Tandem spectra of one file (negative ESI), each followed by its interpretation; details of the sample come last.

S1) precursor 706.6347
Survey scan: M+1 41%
moz=660.627, abundance=1000, assignment=C43H82NO3- | moz=406.406, abundance=225, assignment=C27H52NO- | moz=593.553, abundance=137, assignment=C38H73O4- | moz=149.101, abundance=132 | moz=273.904, abundance=112 | moz=176.873, abundance=112 | moz=58.017, abundance=84
Result: The ion is C44H84NO5-. (p = 0.97). RT 22.6 min. CE 30.

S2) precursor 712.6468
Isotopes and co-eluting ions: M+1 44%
moz=666.638, abundance=1000, assignment=C42H84NO4- | moz=408.384, abundance=268, assignment=C26H50NO2- | moz=61.988, abundance=176 | moz=576.008, abundance=158 | moz=367.353, abundance=148 | moz=267.234, abundance=147, assignment=C17H31O2- | moz=363.818, abundance=147 | moz=288.941, abundance=138 | moz=210.056, abundance=137 | moz=247.228, abundance=124, assignment=C14H31O3- | moz=291.162, abundance=124 | moz=186.806, abundance=119
Result: Tentative composition C43H86NO6-. Class: Sphingolipids. (p = 0.86). RT 22.6 min. CE 30.

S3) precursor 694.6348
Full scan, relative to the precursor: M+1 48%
moz=648.629, abundance=1000, assignment=C42H82NO3- | moz=392.389, abundance=514, assignment=C26H50NO- | moz=237.222, abundance=139, assignment=C16H29O- | moz=349.347, abundance=131, assignment=C24H45O- | moz=408.385, abundance=110, assignment=C26H50NO2- | moz=366.374, abundance=104, assignment=C24H48NO- | moz=263.238, abundance=78, assignment=C18H31O- | moz=367.359, abundance=74, assignment=C24H47O2- | moz=600.609, abundance=68, assignment=C41H78NO- | moz=618.617, abundance=63, assignment=C41H80NO2- | moz=616.602, abundance=43, assignment=C41H78NO2- | moz=266.250, abundance=32
Result: The ion is C43H84NO5-. Class: Sphingolipids. (p = 1.00). RT 22.8 min. CE 30.

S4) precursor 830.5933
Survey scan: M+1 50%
moz=279.234, abundance=1000, assignment=C18H31O2- | moz=283.263, abundance=357, assignment=C18H35O2- | moz=770.563, abundance=179 | moz=355.146, abundance=84, assignment=C21H24O3P- | moz=331.028, abundance=84 | moz=296.880, abundance=84 | moz=540.235, abundance=81 | moz=539.022, abundance=81 | moz=76.997, abundance=70
Result: Likely formula C44H84NO8P ([M+HCOO]-, ion C45H85NO10P-). Class: Glycerophospholipids. (p = 0.96). RT 25.3 min. CE 30.

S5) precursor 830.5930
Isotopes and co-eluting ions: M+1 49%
moz=279.233, abundance=1000, assignment=C18H31O2- | moz=283.264, abundance=374, assignment=C18H35O2- | moz=281.249, abundance=306, assignment=C18H33O2- | moz=168.044, abundance=119, assignment=C4H11NO4P- | moz=165.926, abundance=93 | moz=274.121, abundance=92, assignment=C12H21NO4P- | moz=84.956, abundance=70
Result: Likely formula C44H84NO8P ([M+HCOO]-, ion C45H85NO10P-). Class: Glycerophospholipids. (p = 0.94). RT 27.5 min. CE 30.

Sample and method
MS platform: Thermo Q Exactive Orbitrap
Method: negative mode
Run type: pooled QC
Run details: genotype: CHCHD10 S55L Het; chromatography: Reversed phase; Imtakt Cadenza CD-C18 (150 x 2.1mm, 3um); treatment: Control Diet; sample source: Heart
Title: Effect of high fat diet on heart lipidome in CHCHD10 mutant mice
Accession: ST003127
